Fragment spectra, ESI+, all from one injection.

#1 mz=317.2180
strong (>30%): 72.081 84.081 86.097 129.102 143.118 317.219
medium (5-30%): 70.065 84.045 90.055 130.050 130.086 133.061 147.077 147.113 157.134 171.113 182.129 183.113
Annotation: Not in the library, but it fragments like Lysyl-Isoleucine (CCC(C)C(NC(=O)C(N)CCCCN)C(=O)O) offset by +57.0215 = +C2H3NO. Formula C14H28N4O4, [M+H]+. Treat the relationship as a lead only. RT 0.3 min.
Peaks: 70.065 = C4H8N+ | 72.081 = C4H10N+ | 84.045 = C4H6NO+ | 84.081 = C5H10N+ | 86.097 = C5H12N+ | 130.050 = C5H8NO3+ loss of C9H21N3O | 130.086 = C6H12NO2+ loss of C8H17N3O2 | 143.118 = C7H15N2O+ loss of C7H14N2O3 | 147.077 = C5H11N2O3+ loss of C9H18N2O | 147.113 = C6H15N2O2+ loss of C8H14N2O2 | 171.113 = C8H15N2O2+ loss of C6H14N2O2 | 317.219 = precursor

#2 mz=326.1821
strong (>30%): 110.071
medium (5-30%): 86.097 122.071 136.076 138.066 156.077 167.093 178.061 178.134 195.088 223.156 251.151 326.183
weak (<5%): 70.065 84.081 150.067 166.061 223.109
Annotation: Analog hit: Histidinyl-Isoleucine | CCC(C)C(NC(=O)C(N)Cc1c[nH]cn1)C(=O)O | [M+H]+ | delta +57.0215 | +C2H3NO. So [M+H]+ of C14H23N5O4. Probably a glycine residue added; the site is not known. Treat the relationship as a lead only. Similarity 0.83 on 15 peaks. RT 0.4 min.
Peaks: 70.065 = C4H8N+ | 84.081 = C5H10N+ | 86.097 = C5H12N+ | 110.071 = C5H8N3+ | 136.076 = C8H10NO+ loss of C6H14N4O3 | 138.066 = C6H8N3O+ loss of C8H16N2O3 | 150.067 = C7H8N3O+ loss of C7H16N2O3 | 156.077 = C6H10N3O2+ loss of C8H14N2O2 | 166.061 = C7H8N3O2+ loss of C7H16N2O2 | 167.093 = C7H11N4O+ loss of C7H13NO3 | 178.134 = C10H16N3+ loss of C4H8N2O4 | 195.088 = C8H11N4O2+ loss of C6H13NO2 | 223.156 = C11H19N4O+ loss of C3H5NO3 | 251.151 = C12H19N4O2+ loss of C2H5NO2 | 326.183 = precursor

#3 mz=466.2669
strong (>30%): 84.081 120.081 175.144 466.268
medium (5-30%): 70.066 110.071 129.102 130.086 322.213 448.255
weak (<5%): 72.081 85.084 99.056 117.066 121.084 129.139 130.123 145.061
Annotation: Likely formula C22H35N5O6 ([M+H]+, ion C22H36N5O6+). RT 0.4 min.
Chance of each structure for C22H35N5O6 [M+H]+: CN(C)CCCCC(NC(=O)C(Cc1ccccc1)NC(=O)C(CO)NC(=O)CN)C(=O)O (in silico) (22%) | something else (78%)
Peaks: 70.066 = C4H8N+ | 72.081 = C4H10N+ | 84.081 = C5H10N+ | 99.056 = C4H7N2O+ | 110.071 = C5H8N3+ | 117.066 = C4H9N2O2+ | 120.081 = C8H10N+ | 129.139 = C7H17N2+ | 130.086 = C6H12NO2+ | 130.123 = C7H16NO+ | 145.061 = C5H9N2O3+ | 175.144 = C8H19N2O2+ | 322.213 = C17H28N3O3+ loss of C5H8N2O3 | 448.255 = C22H34N5O5+ loss of H2O | 466.268 = precursor

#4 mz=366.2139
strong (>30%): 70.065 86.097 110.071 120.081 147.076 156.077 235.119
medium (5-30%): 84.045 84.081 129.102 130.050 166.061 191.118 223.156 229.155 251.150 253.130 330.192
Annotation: Likely formula C17H27N5O4 ([M+H]+, ion C17H28N5O4+). RT 0.5 min.
Chance of each structure for C17H27N5O4 [M+H]+: CC(C)CC(N)C(=O)N1CCCC1C(=O)NC(Cc1cnc[nH]1)C(=O)O (49%) | CCC(C)C(N)C(=O)N1CCCC1C(=O)NC(Cc1cnc[nH]1)C(=O)O (6%) | something else (45%)
Peaks: 70.065 = C4H8N+ | 84.045 = C4H6NO+ | 84.081 = C5H10N+ | 86.097 = C5H12N+ | 110.071 = C5H8N3+ | 120.081 = C8H10N+ | 130.050 = C5H8NO3+ | 147.076 = C5H11N2O3+ | 156.077 = C6H10N3O2+ | 166.061 = C7H8N3O2+ | 191.118 = C11H15N2O+ loss of C6H13N3O3 | 223.156 = C11H19N4O+ loss of C6H9NO3 | 229.155 = C11H21N2O3+ loss of C6H7N3O | 235.119 = C11H15N4O2+ loss of C6H13NO2 | 251.150 = C12H19N4O2+ loss of C5H9NO2 | 253.130 = C11H17N4O3+ loss of C6H11NO | 330.192 = C17H24N5O2+ loss of 2 H2O

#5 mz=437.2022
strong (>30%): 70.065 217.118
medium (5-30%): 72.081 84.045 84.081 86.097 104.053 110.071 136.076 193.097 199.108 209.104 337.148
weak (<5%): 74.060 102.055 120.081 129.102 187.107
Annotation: Likely formula C20H28N4O7 ([M+H]+, ion C20H29N4O7+). RT 0.7 min.
Chance of each structure for C20H28N4O7 [M+H]+: CC(O)C(NC(=O)C1CCCN1C(=O)C(Cc1ccc(O)cc1)NC(=O)CN)C(=O)O (in silico) (19%) | something else (81%)
Peaks: 70.065 = C4H8N+ | 72.081 = C4H10N+ | 74.060 = C3H8NO+ | 84.045 = C4H6NO+ | 84.081 = C5H10N+ | 86.097 = C5H12N+ | 102.055 = C4H8NO2+ | 110.071 = C5H8N3+ | 120.081 = C8H10N+ | 136.076 = C8H10NO+ | 187.107 = C8H15N2O3+ | 193.097 = C10H13N2O2+ | 199.108 = C9H15N2O3+ | 209.104 = C9H13N4O2+ | 217.118 = C9H17N2O4+

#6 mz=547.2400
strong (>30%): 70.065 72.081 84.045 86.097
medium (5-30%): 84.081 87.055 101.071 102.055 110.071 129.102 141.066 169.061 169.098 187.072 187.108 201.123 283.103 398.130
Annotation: Level 4: C32H32F2N2O4 | [M+H]+. RT 0.8 min.
Peaks: 70.065 = C4H8N+ | 72.081 = C4H10N+ | 84.045 = C4H6NO+ | 84.081 = C5H10N+ | 86.097 = C5H12N+ | 87.055 = C3H7N2O+ | 101.071 = C4H9N2O+ | 102.055 = C4H8NO2+ | 169.061 = C7H9N2O3+ | 187.072 = C7H11N2O4+ | 187.108 = C8H15N2O3+ | 201.123 = C9H17N2O3+ | 283.103 = C14H15F2NO3+• | 398.130 = C26H19FO3+•

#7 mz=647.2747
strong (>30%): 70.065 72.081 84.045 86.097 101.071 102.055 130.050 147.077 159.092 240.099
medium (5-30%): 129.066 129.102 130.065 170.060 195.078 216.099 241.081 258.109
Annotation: Likely formula C28H38N8O10 ([M+H]+, ion C28H39N8O10+). Class: Polypeptides. RT 0.9 min.
Peaks: 70.065 = C4H8N+ | 72.081 = C4H10N+ | 84.045 = C4H6NO+ | 86.097 = C5H12N+ | 101.071 = C4H9N2O+ | 102.055 = C4H8NO2+ | 129.066 = C5H9N2O2+ | 130.050 = C5H8NO3+ | 130.065 = C9H8N+ | 147.077 = C5H11N2O3+ | 159.092 = C10H11N2+ | 170.060 = C11H8NO+ | 240.099 = C11H10N7+ | 241.081 = C10H13N2O5+

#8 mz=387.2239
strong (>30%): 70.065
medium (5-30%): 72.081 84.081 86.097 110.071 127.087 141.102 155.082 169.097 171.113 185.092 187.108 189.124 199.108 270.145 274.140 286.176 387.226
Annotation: Likely formula C17H30N4O6 ([M+H]+, ion C17H31N4O6+). RT 0.9 min.
Peaks: 70.065 = C4H8N+ | 72.081 = C4H10N+ | 84.081 = C5H10N+ | 86.097 = C5H12N+ | 110.071 = C5H8N3+ | 127.087 = C6H11N2O+ | 141.102 = C7H13N2O+ | 155.082 = C7H11N2O2+ | 169.097 = C8H13N2O2+ | 171.113 = C8H15N2O2+ | 185.092 = C8H13N2O3+ | 187.108 = C8H15N2O3+ | 189.124 = C8H17N2O3+ loss of C9H14N2O3 | 199.108 = C9H15N2O3+ loss of C8H16N2O3 | 270.145 = C12H20N3O4+ loss of C5H11NO2 | 274.140 = C11H20N3O5+ loss of C6H11NO | 286.176 = C13H24N3O4+ loss of C4H7NO2 | 387.226 = precursor

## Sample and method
Organism or sample type: Mus musculus
Acquired on: Q Exactive
This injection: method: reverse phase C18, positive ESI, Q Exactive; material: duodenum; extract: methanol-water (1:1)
Title: ABX 3D Mouse Plates 1-16
